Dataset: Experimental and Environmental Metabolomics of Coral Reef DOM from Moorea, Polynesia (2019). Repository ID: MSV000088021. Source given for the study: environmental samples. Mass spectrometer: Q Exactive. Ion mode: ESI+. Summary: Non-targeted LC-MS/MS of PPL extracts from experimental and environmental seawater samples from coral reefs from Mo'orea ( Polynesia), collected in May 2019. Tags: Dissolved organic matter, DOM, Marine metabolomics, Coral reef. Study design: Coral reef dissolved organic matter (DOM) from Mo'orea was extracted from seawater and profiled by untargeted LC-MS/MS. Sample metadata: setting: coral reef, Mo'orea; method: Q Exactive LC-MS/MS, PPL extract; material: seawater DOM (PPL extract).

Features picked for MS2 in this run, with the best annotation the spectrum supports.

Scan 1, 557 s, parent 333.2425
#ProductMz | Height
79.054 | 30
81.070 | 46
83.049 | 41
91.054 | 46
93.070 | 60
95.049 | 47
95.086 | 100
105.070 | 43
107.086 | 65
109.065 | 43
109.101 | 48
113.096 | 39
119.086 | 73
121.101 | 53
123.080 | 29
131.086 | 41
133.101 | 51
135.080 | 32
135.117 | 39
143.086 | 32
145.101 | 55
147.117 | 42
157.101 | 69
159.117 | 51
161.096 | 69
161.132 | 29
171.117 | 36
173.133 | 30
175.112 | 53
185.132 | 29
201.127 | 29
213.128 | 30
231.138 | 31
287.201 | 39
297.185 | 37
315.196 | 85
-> Ion formula C21H33O3+; adduct and structure open.
Annotated peaks: 287.201 = C19H27O2+ (loss of C2H6O) | 231.138 = C15H19O2+ | 201.127 = C14H17O+ | 185.132 = C14H17+ | 175.112 = C12H15O+ | 173.133 = C13H17+ | 171.117 = C13H15+ | 161.132 = C12H17+ | 161.096 = C11H13O+ | 159.117 = C12H15+ | 157.101 = C12H13+ | 147.117 = C11H15+ | 145.101 = C11H13+ | 143.086 = C11H11+ | 135.117 = C10H15+ | 135.080 = C9H11O+ | 133.101 = C10H13+ | 131.086 = C10H11+ | 123.080 = C8H11O+ | 121.101 = C9H13+ | 119.086 = C9H11+ | 113.096 = C7H13O+ | 109.101 = C8H13+ | 109.065 = C7H9O+ | 107.086 = C8H11+ | 105.070 = C8H9+ | 95.086 = C7H11+ | 95.049 = C6H7O+ | 93.070 = C7H9+ | 91.054 = C7H7+ | 83.049 = C5H7O+ | 81.070 = C6H9+ | 79.054 = C6H7+

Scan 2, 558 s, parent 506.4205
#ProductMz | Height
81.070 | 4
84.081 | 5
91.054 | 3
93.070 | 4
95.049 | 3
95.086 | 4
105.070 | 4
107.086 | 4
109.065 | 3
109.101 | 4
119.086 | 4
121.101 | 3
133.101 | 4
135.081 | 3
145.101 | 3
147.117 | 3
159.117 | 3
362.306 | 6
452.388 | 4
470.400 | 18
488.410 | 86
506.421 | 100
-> Ion formula C31H56NO4+; adduct and structure open.
Annotated peaks: 506.421 = C31H56NO4+ (precursor) | 488.410 = C31H54NO3+ (loss of H2O) | 470.400 = C31H52NO2+ (loss of 2 H2O) | 452.388 = C31H50NO+ (loss of 3 H2O) | 362.306 = C23H40NO2+ | 133.101 = C10H13+ | 119.086 = C9H11+ | 109.101 = C8H13+ | 107.086 = C8H11+ | 105.070 = C8H9+ | 95.086 = C7H11+ | 93.070 = C7H9+ | 84.081 = C5H10N+ | 81.070 = C6H9+

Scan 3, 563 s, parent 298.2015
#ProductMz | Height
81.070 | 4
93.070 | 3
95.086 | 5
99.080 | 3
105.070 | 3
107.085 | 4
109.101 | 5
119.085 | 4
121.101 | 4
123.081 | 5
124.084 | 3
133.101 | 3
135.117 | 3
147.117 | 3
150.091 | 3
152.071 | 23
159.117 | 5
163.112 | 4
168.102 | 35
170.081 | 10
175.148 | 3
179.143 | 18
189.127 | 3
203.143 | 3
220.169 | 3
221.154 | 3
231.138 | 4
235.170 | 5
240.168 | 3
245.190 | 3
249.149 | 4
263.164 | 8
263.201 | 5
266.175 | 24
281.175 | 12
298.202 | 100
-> Ion formula C16H28NO4+; adduct and structure open.
Annotated peaks: 298.202 = C16H28NO4+ (precursor) | 281.175 = C16H25O4+ (loss of NH3) | 266.175 = C15H24NO3+ (loss of CH4O) | 263.164 = C16H23O3+ (loss of H2O + NH3) | 249.149 = C15H21O3+ (loss of CH7NO) | 235.170 = C15H23O2+ (loss of CH5NO2) | 231.138 = C15H19O2+ (loss of CH9NO2) | 221.154 = C14H21O2+ (loss of C2H7NO2) | 220.169 = C14H22NO+ (loss of C2H6O3) | 203.143 = C14H19O+ (loss of C2H9NO3) | 189.127 = C13H17O+ | 179.143 = C12H19O+ | 175.148 = C13H19+ | 170.081 = C8H12NO3+ | 168.102 = C9H14NO2+ | 163.112 = C11H15O+ | 159.117 = C12H15+ | 152.071 = C8H10NO2+ | 150.091 = C9H12NO+ | 147.117 = C11H15+ | 135.117 = C10H15+ | 133.101 = C10H13+ | 123.081 = C8H11O+ | 121.101 = C9H13+ | 119.085 = C9H11+ | 109.101 = C8H13+ | 107.085 = C8H11+ | 105.070 = C8H9+ | 99.080 = C6H11O+ | 95.086 = C7H11+ | 93.070 = C7H9+ | 81.070 = C6H9+
